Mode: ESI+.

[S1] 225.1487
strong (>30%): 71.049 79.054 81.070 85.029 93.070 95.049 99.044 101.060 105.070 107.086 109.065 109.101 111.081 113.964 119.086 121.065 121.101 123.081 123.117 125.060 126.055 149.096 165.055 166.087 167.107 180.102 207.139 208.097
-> Fragment formulas: 123.117 C9H15+, 123.081 C8H11O+, 99.044 C5H7O2+, 93.070 C7H9+. Ion formula C13H21O3+; adduct and structure open. RT 2.3 min.

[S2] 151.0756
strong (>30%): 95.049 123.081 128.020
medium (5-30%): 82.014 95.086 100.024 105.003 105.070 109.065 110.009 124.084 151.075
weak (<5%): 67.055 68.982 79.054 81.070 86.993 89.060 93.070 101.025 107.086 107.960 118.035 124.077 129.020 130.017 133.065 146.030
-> Peaks explained: 123.081 C8H11O+, 95.049 C6H7O+. Ion formula C9H11O2+; adduct and structure open. RT 2.3 min.

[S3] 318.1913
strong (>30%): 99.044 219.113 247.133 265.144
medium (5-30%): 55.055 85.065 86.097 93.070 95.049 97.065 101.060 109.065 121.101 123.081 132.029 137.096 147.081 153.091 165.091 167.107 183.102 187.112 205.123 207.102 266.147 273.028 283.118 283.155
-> Fragments: 283.155 C15H23O5+, 265.144 C15H21O4+, 247.133 C15H19O3+, 99.044 C5H7O2+. C15H28NO6+; most likely C15H24O6 as [M+NH4]+. No structure assigned. RT 2.3 min.

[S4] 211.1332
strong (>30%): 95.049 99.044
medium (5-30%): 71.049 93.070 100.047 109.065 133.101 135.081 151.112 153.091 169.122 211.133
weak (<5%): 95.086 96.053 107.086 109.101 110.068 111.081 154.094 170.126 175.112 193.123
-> Assigned ions: 169.122 C10H17O2+, 153.091 C9H13O2+, 99.044 C5H7O2+, 95.049 C6H7O+. Ion formula C12H19O3+; adduct and structure open. RT 2.3 min.

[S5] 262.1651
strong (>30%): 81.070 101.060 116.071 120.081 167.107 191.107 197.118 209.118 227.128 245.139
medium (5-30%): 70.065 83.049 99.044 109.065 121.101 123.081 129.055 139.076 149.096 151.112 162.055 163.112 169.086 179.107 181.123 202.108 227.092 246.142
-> Main product ions: 245.139 C12H21O5+, 209.118 C12H17O3+. Ion formula C12H24NO5+; adduct and structure open. RT 2.3 min.

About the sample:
Organism: Homo sapiens
MS platform: Q Exactive
Study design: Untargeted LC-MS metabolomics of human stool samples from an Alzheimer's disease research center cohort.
Sample metadata: material: stool
Project: U19 Stanford ADRC Samples
Tags: metabolomics, stool samples
Repository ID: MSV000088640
